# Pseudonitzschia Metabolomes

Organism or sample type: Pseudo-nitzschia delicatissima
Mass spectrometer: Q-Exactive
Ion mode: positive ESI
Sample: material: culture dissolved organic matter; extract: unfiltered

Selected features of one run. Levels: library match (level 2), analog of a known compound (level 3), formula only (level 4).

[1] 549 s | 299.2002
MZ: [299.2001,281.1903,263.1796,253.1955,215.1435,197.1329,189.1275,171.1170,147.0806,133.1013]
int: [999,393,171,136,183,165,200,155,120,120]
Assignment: Composition C20H27O2+; not identified further.
Annotated peaks: 133.1013 = C10H13+; 147.0806 = C10H11O+; 171.1170 = C13H15+; 189.1275 = C13H17O+; 197.1329 = C15H17+; 215.1435 = C15H19O+; 253.1955 = C19H25+; 263.1796 = C20H23+; 281.1903 = C20H25O+; 299.2001 = C20H27O2+ precursor

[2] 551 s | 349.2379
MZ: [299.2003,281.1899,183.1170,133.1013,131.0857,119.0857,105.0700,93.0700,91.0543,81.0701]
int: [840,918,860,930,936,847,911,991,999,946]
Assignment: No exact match. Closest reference: FA 20:4;O ([M+H-H2O]+ 303.2319), shifted by +46.0055 (+CH2O2). Ion formula C21H33O4+. The formula is firmer than the structure.
Annotated peaks: 81.0701 = C6H9+; 91.0543 = C7H7+; 93.0700 = C7H9+; 105.0700 = C8H9+; 119.0857 = C9H11+; 131.0857 = C10H11+; 133.1013 = C10H13+; 183.1170 = C14H15+

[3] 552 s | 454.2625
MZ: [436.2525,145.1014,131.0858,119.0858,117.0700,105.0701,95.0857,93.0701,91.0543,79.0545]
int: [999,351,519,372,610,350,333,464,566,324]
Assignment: Composition C24H40NO5S+; not identified further.
Annotated peaks: 79.0545 = C6H7+; 91.0543 = C7H7+; 93.0701 = C7H9+; 95.0857 = C7H11+; 105.0701 = C8H9+; 117.0700 = C9H9+; 119.0858 = C9H11+; 131.0858 = C10H11+; 145.1014 = C11H13+; 436.2525 = C24H38NO4S+

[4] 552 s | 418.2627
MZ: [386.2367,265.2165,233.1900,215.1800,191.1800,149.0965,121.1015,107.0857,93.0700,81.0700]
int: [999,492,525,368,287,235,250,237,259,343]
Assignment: Ion C21H40NO5S+, likely [M+H]+ of C21H39NO5S; structure open.
Annotated peaks: 81.0700 = C6H9+; 93.0700 = C7H9+; 107.0857 = C8H11+; 121.1015 = C9H13+; 149.0965 = C10H13O+; 191.1800 = C14H23+; 215.1800 = C16H23+; 233.1900 = C16H25O+; 265.2165 = C17H29O2+; 386.2367 = C20H36NO4S+

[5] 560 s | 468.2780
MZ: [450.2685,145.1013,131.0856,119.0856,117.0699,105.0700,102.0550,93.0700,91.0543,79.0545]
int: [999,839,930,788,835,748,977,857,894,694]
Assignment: Composition C25H42NO5S+; not identified further.
Annotated peaks: 79.0545 = C6H7+; 91.0543 = C7H7+; 93.0700 = C7H9+; 102.0550 = C4H8NO2+; 105.0700 = C8H9+; 117.0699 = C9H9+; 119.0856 = C9H11+; 131.0856 = C10H11+; 145.1013 = C11H13+; 450.2685 = C25H40NO4S+

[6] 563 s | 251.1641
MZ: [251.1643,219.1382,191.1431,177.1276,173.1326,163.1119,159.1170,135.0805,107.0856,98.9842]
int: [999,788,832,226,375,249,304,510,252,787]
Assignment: Ion C15H23O3+, likely [M+H]+ of C15H22O3; structure open.
Annotated peaks: 107.0856 = C8H11+; 135.0805 = C9H11O+; 159.1170 = C12H15+; 163.1119 = C11H15O+; 173.1326 = C13H17+; 177.1276 = C12H17O+; 191.1431 = C13H19O+; 219.1382 = C14H19O2+; 251.1643 = C15H23O3+ precursor

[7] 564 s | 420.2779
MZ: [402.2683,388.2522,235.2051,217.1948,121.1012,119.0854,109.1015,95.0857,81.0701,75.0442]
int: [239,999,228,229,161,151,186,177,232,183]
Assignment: Ion C21H42NO5S+, likely [M+H]+ of C21H41NO5S; structure open. Likely class: Carboxylic acids and derivatives.
Annotated peaks: 75.0442 = C3H7O2+; 81.0701 = C6H9+; 95.0857 = C7H11+; 109.1015 = C8H13+; 119.0854 = C9H11+; 121.1012 = C9H13+; 217.1948 = C16H25+; 235.2051 = C16H27O+; 388.2522 = C20H38NO4S+; 402.2683 = C21H40NO4S+

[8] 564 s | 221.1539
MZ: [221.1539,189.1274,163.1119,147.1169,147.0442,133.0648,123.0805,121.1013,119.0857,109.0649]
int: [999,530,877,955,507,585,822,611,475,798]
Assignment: Composition C14H21O2+; not identified further.
Annotated peaks: 109.0649 = C7H9O+; 119.0857 = C9H11+; 121.1013 = C9H13+; 123.0805 = C8H11O+; 133.0648 = C9H9O+; 147.1169 = C11H15+; 163.1119 = C11H15O+; 189.1274 = C13H17O+; 221.1539 = C14H21O2+ precursor

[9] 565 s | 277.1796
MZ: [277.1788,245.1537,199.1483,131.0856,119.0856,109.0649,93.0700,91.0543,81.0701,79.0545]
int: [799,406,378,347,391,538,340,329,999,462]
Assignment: Composition C17H25O3+; not identified further.
Annotated peaks: 79.0545 = C6H7+; 81.0701 = C6H9+; 91.0543 = C7H7+; 93.0700 = C7H9+; 109.0649 = C7H9O+; 119.0856 = C9H11+; 131.0856 = C10H11+; 199.1483 = C15H19+; 245.1537 = C16H21O2+; 277.1788 = C17H25O3+ precursor

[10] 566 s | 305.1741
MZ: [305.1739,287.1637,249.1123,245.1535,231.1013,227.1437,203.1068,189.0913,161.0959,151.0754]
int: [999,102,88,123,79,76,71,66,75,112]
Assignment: Composition C18H25O4+; not identified further.
Annotated peaks: 151.0754 = C9H11O2+; 161.0959 = C11H13O+; 189.0913 = C12H13O2+; 203.1068 = C13H15O2+; 227.1437 = C16H19O+; 231.1013 = C14H15O3+; 245.1535 = C16H21O2+; 249.1123 = C14H17O4+; 287.1637 = C18H23O3+; 305.1739 = C18H25O4+ precursor

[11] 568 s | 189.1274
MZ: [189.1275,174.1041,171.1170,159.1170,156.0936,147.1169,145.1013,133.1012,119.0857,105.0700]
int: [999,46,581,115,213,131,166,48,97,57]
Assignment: Composition C13H17O+; not identified further.
Annotated peaks: 105.0700 = C8H9+; 119.0857 = C9H11+; 133.1012 = C10H13+; 145.1013 = C11H13+; 147.1169 = C11H15+; 156.0936 = C12H12+•; 159.1170 = C12H15+; 171.1170 = C13H15+; 189.1275 = C13H17O+ precursor

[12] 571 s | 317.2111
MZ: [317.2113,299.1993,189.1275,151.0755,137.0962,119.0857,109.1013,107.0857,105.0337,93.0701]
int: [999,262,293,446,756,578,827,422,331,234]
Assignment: Ion C20H29O3+, likely [M+H]+ of C20H28O3; structure open.
Annotated peaks: 93.0701 = C7H9+; 105.0337 = C7H5O+; 107.0857 = C8H11+; 109.1013 = C8H13+; 119.0857 = C9H11+; 137.0962 = C9H13O+; 151.0755 = C9H11O2+; 189.1275 = C13H17O+; 317.2113 = C20H29O3+ precursor
Possible structures for C20H28O3 [M+H]+ (probability): hydroxyretinoate, CC(C=CC1=C(C)C(O)CCC1(C)C)=CC=CC(C)=CC(=O)O: 0.16; CC(C=CC1=C(C)C(=O)C(O)CC1(C)C)=CC=CC(C)=CCO: 0.07; CC(C=CC=C(C)C=CC(=O)C1(C)CC(O)CC1(C)C)=CC=O: 0.05; CC(C=CC=C(C)C=CC12OC1(C)CC(O)CC2(C)C)=CC=O (in silico): 0.03; something else: 0.69

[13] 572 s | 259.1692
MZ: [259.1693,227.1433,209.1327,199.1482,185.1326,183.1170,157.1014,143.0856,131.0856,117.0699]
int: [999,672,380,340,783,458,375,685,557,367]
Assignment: Composition C17H23O2+; not identified further.
Annotated peaks: 117.0699 = C9H9+; 131.0856 = C10H11+; 143.0856 = C11H11+; 157.1014 = C12H13+; 183.1170 = C14H15+; 185.1326 = C14H17+; 199.1482 = C15H19+; 209.1327 = C16H17+; 227.1433 = C16H19O+; 259.1693 = C17H23O2+ precursor

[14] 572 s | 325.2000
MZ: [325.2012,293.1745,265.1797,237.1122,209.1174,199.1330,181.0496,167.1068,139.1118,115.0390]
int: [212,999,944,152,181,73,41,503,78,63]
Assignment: Ion C18H29O5+, likely [M+H]+ of C18H28O5; structure open.
Annotated peaks: 115.0390 = C5H7O3+; 139.1118 = C9H15O+; 167.1068 = C10H15O2+; 181.0496 = C9H9O4+; 199.1330 = C11H19O3+; 209.1174 = C12H17O3+; 237.1122 = C13H17O4+; 265.1797 = C16H25O3+; 293.1745 = C17H25O4+; 325.2012 = C18H29O5+ precursor

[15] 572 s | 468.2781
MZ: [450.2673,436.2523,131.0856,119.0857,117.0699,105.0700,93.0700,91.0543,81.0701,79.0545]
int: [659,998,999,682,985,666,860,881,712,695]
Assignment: Composition C25H42NO5S+; not identified further.
Annotated peaks: 79.0545 = C6H7+; 81.0701 = C6H9+; 91.0543 = C7H7+; 93.0700 = C7H9+; 105.0700 = C8H9+; 117.0699 = C9H9+; 119.0857 = C9H11+; 131.0856 = C10H11+; 436.2523 = C24H38NO4S+; 450.2673 = C25H40NO4S+

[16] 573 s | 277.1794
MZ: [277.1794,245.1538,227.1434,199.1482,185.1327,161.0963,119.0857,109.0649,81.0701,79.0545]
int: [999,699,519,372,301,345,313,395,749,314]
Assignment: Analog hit: 12,15-dihydroxy-7-methyl-8-oxabicyclo[11.3.0]hexadeca-2,10-dien-9-one | CC1CCCC=CC2CC(O)CC2C(O)C=CC(=O)O1 | [M+H-H2O]+ | delta +14.0157 | +CH2. That gives C17H25O3+. The link is tentative.
Annotated peaks: 79.0545 = C6H7+; 81.0701 = C6H9+; 109.0649 = C7H9O+; 119.0857 = C9H11+; 161.0963 = C11H13O+; 185.1327 = C14H17+; 199.1482 = C15H19+; 227.1434 = C16H19O+; 245.1538 = C16H21O2+; 277.1794 = C17H25O3+ precursor

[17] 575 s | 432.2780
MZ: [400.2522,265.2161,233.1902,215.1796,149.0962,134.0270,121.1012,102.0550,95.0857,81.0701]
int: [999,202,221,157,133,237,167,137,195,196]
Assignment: Ion C22H42NO5S+, likely [M+H]+ of C22H41NO5S; structure open. Likely class: Carboxylic acids and derivatives.
Annotated peaks: 81.0701 = C6H9+; 95.0857 = C7H11+; 102.0550 = C4H8NO2+; 121.1012 = C9H13+; 134.0270 = C4H8NO2S+; 149.0962 = C10H13O+; 215.1796 = C16H23+; 233.1902 = C16H25O+; 265.2161 = C17H29O2+; 400.2522 = C21H38NO4S+

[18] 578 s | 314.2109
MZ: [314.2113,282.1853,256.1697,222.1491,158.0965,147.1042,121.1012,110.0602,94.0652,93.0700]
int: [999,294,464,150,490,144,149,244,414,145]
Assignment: Best ion formula, uncertain: C20H28NO2+. Another ion of the same compound would help confirm this.
Annotated peaks: 93.0700 = C7H9+; 94.0652 = C6H8N+; 110.0602 = C6H8NO+; 121.1012 = C9H13+; 147.1042 = C10H13N+•; 158.0965 = C11H12N+; 222.1491 = C13H20NO2+; 256.1697 = C17H22NO+; 282.1853 = C19H24NO+; 314.2113 = C20H28NO2+ precursor

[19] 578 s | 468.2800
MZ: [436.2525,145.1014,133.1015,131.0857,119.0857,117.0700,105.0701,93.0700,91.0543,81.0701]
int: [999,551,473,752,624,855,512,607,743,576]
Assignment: Ion C25H42NO5S+, likely [M+H]+ of C25H41NO5S; structure open.
Annotated peaks: 81.0701 = C6H9+; 91.0543 = C7H7+; 93.0700 = C7H9+; 105.0701 = C8H9+; 117.0700 = C9H9+; 119.0857 = C9H11+; 131.0857 = C10H11+; 133.1015 = C10H13+; 145.1014 = C11H13+; 436.2525 = C24H38NO4S+

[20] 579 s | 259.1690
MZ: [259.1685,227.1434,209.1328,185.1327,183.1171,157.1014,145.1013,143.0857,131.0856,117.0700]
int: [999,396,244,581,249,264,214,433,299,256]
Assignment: Composition C17H23O2+; not identified further.
Annotated peaks: 117.0700 = C9H9+; 131.0856 = C10H11+; 143.0857 = C11H11+; 145.1013 = C11H13+; 157.1014 = C12H13+; 183.1171 = C14H15+; 185.1327 = C14H17+; 209.1328 = C16H17+; 227.1434 = C16H19O+; 259.1685 = C17H23O2+ precursor

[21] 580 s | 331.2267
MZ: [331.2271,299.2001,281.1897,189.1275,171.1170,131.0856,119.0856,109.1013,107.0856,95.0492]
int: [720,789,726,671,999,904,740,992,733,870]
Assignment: Composition C21H31O3+; not identified further.
Annotated peaks: 95.0492 = C6H7O+; 107.0856 = C8H11+; 109.1013 = C8H13+; 119.0856 = C9H11+; 131.0856 = C10H11+; 171.1170 = C13H15+; 189.1275 = C13H17O+; 281.1897 = C20H25O+; 299.2001 = C20H27O2+; 331.2271 = C21H31O3+ precursor

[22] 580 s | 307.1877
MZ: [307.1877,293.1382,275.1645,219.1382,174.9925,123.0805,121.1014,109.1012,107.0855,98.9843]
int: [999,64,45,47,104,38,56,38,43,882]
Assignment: Composition C16H28NaO4+; not identified further. Another ion of the same compound would help confirm this.
Annotated peaks: 107.0855 = C8H11+; 109.1012 = C8H13+; 121.1014 = C9H13+; 123.0805 = C8H11O+; 219.1382 = C14H19O2+; 307.1877 = C16H28NaO4+ precursor

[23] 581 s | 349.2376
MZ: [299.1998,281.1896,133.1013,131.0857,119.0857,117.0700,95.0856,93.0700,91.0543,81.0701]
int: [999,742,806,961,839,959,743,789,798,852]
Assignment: Ion C21H33O4+, likely [M+H]+ of C21H32O4; structure open.
Annotated peaks: 81.0701 = C6H9+; 91.0543 = C7H7+; 93.0700 = C7H9+; 95.0856 = C7H11+; 117.0700 = C9H9+; 119.0857 = C9H11+; 131.0857 = C10H11+; 133.1013 = C10H13+; 281.1896 = C20H25O+; 299.1998 = C20H27O2+

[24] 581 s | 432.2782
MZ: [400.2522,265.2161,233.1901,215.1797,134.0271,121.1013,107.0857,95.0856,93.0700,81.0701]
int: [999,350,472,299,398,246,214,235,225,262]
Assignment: Ion C22H42NO5S+, likely [M+H]+ of C22H41NO5S; structure open. Likely class: Carboxylic acids and derivatives.
Annotated peaks: 81.0701 = C6H9+; 93.0700 = C7H9+; 95.0856 = C7H11+; 107.0857 = C8H11+; 121.1013 = C9H13+; 134.0271 = C4H8NO2S+; 215.1797 = C16H23+; 233.1901 = C16H25O+; 265.2161 = C17H29O2+; 400.2522 = C21H38NO4S+

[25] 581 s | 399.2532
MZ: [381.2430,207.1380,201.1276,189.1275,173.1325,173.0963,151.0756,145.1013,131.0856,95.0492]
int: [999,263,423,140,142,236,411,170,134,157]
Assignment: Composition C25H35O4+; not identified further.
Annotated peaks: 95.0492 = C6H7O+; 131.0856 = C10H11+; 145.1013 = C11H13+; 151.0756 = C9H11O2+; 173.0963 = C12H13O+; 173.1325 = C13H17+; 189.1275 = C13H17O+; 201.1276 = C14H17O+; 207.1380 = C13H19O2+; 381.2430 = C25H33O3+

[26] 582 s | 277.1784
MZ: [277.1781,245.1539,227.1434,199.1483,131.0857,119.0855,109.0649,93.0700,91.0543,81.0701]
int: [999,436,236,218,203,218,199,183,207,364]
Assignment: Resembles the [M+H-H2O]+ spectrum of 12,15-dihydroxy-7-methyl-8-oxabicyclo[11.3.0]hexadeca-2,10-dien-9-one (CC1CCCC=CC2CC(O)CC2C(O)C=CC(=O)O1, m/z 263.1642); the precursor differs by +CH2. Ion formula C17H25O3+. The link is tentative.
Annotated peaks: 81.0701 = C6H9+; 91.0543 = C7H7+; 93.0700 = C7H9+; 109.0649 = C7H9O+; 119.0855 = C9H11+; 131.0857 = C10H11+; 199.1483 = C15H19+; 227.1434 = C16H19O+; 245.1539 = C16H21O2+; 277.1781 = C17H25O3+ precursor

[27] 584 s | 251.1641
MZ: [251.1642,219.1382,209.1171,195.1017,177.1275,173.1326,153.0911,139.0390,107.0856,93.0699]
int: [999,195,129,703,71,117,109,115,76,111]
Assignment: Ion C15H23O3+, likely [M+H]+ of C15H22O3; structure open.
Annotated peaks: 93.0699 = C7H9+; 107.0856 = C8H11+; 139.0390 = C7H7O3+; 153.0911 = C9H13O2+; 173.1326 = C13H17+; 177.1275 = C12H17O+; 195.1017 = C11H15O3+; 209.1171 = C12H17O3+; 219.1382 = C14H19O2+; 251.1642 = C15H23O3+ precursor

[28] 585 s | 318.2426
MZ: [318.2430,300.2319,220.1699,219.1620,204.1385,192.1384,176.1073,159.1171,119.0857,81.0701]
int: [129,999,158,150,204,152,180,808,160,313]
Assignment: Ion C20H32NO2+, likely [M+H]+ of C20H31NO2; structure open.
Annotated peaks: 81.0701 = C6H9+; 119.0857 = C9H11+; 159.1171 = C12H15+; 176.1073 = C11H14NO+; 192.1384 = C12H18NO+; 204.1385 = C13H18NO+; 219.1620 = C14H21NO+•; 220.1699 = C14H22NO+; 300.2319 = C20H30NO+; 318.2430 = C20H32NO2+ precursor

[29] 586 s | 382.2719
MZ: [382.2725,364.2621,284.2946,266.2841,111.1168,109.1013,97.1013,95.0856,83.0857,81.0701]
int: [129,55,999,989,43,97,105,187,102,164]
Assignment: [M+H]+ of C18H40NO5P. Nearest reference: SPBP 18:0;O2; the fit is partial. Only the carbons, unsaturation and extra oxygens of the chain are known. Compound class: sphingoid base phosphate.
Annotated peaks: 81.0701 = C6H9+; 95.0856 = C7H11+; 284.2946 = C18H38NO+; 364.2621 = C18H39NO4P+; 382.2725 = C18H41NO5P+ precursor

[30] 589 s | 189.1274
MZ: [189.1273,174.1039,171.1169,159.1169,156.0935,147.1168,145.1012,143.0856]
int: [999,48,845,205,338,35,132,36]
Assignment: Composition C13H17O+; not identified further.
Annotated peaks: 143.0856 = C11H11+; 145.1012 = C11H13+; 147.1168 = C11H15+; 156.0935 = C12H12+•; 159.1169 = C12H15+; 171.1169 = C13H15+; 189.1273 = C13H17O+ precursor

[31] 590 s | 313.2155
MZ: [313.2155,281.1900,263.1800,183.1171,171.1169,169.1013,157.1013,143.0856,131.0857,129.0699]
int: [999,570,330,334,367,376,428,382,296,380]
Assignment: Composition C21H29O2+; not identified further.
Annotated peaks: 129.0699 = C10H9+; 131.0857 = C10H11+; 143.0856 = C11H11+; 157.1013 = C12H13+; 169.1013 = C13H13+; 171.1169 = C13H15+; 183.1171 = C14H15+; 263.1800 = C20H23+; 281.1900 = C20H25O+; 313.2155 = C21H29O2+ precursor

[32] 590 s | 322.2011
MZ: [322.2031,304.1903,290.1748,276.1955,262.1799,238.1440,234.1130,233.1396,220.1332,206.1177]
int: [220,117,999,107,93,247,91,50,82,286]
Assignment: Ion C18H28NO4+, likely [M+H]+ of C18H27NO4; structure open.
Annotated peaks: 206.1177 = C12H16NO2+; 220.1332 = C13H18NO2+; 234.1130 = C13H16NO3+; 238.1440 = C13H20NO3+; 262.1799 = C16H24NO2+; 276.1955 = C17H26NO2+; 290.1748 = C17H24NO3+; 304.1903 = C18H26NO3+; 322.2031 = C18H28NO4+ precursor
Possible structures for C18H27NO4 [M+H]+ (probability): CCCC(=C1C(=O)CC(C)(C)C(C(=O)OC)C1=O)N1CCCC1: 0.33; CCCC(=O)C1=C(N2CCCC2)CC(C)(C)C(C(=O)OC)C1=O: 0.08; something else: 0.59

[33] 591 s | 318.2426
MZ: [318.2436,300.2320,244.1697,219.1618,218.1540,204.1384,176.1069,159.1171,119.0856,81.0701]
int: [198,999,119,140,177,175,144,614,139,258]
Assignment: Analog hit: FA 18:3 | [M+H-H2O]+ | delta +57.0215 | +C2H3NO. Ion formula C20H32NO2+. The link is tentative.
Annotated peaks: 81.0701 = C6H9+; 119.0856 = C9H11+; 159.1171 = C12H15+; 176.1069 = C11H14NO+; 204.1384 = C13H18NO+; 218.1540 = C14H20NO+; 244.1697 = C16H22NO+; 300.2320 = C20H30NO+; 318.2436 = C20H32NO2+ precursor

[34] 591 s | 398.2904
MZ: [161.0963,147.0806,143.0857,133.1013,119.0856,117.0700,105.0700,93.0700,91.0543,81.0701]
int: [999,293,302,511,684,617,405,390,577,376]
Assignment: Ion C22H40NO5+, likely [M+NH4]+ of C22H36O5; structure open.
Annotated peaks: 81.0701 = C6H9+; 91.0543 = C7H7+; 93.0700 = C7H9+; 105.0700 = C8H9+; 117.0700 = C9H9+; 119.0856 = C9H11+; 133.1013 = C10H13+; 143.0857 = C11H11+; 147.0806 = C10H11O+; 161.0963 = C11H13O+

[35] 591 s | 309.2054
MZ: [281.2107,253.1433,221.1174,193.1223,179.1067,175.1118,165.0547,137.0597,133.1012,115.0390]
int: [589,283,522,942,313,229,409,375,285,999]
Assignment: Composition C18H29O4+; not identified further.
Annotated peaks: 115.0390 = C5H7O3+; 133.1012 = C10H13+; 137.0597 = C8H9O2+; 165.0547 = C9H9O3+; 175.1118 = C12H15O+; 179.1067 = C11H15O2+; 193.1223 = C12H17O2+; 221.1174 = C13H17O3+; 253.1433 = C14H21O4+; 281.2107 = C17H29O3+

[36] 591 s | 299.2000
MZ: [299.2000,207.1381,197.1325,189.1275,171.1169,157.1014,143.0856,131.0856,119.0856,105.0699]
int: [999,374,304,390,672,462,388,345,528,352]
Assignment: Composition C20H27O2+; not identified further.
Annotated peaks: 105.0699 = C8H9+; 119.0856 = C9H11+; 131.0856 = C10H11+; 143.0856 = C11H11+; 157.1014 = C12H13+; 171.1169 = C13H15+; 189.1275 = C13H17O+; 197.1325 = C15H17+; 207.1381 = C13H19O2+; 299.2000 = C20H27O2+ precursor

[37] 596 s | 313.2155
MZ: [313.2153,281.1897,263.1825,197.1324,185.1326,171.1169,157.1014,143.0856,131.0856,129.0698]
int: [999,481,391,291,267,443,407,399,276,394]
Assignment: Composition C21H29O2+; not identified further.
Annotated peaks: 129.0698 = C10H9+; 131.0856 = C10H11+; 143.0856 = C11H11+; 157.1014 = C12H13+; 171.1169 = C13H15+; 185.1326 = C14H17+; 197.1324 = C15H17+; 281.1897 = C20H25O+; 313.2153 = C21H29O2+ precursor

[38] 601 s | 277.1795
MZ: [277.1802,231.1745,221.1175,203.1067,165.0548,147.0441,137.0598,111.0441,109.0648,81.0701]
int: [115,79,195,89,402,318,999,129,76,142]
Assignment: Composition C17H25O3+; not identified further.
Annotated peaks: 81.0701 = C6H9+; 109.0648 = C7H9O+; 111.0441 = C6H7O2+; 137.0598 = C8H9O2+; 147.0441 = C9H7O2+; 165.0548 = C9H9O3+; 203.1067 = C13H15O2+; 221.1175 = C13H17O3+; 231.1745 = C16H23O+; 277.1802 = C17H25O3+ precursor
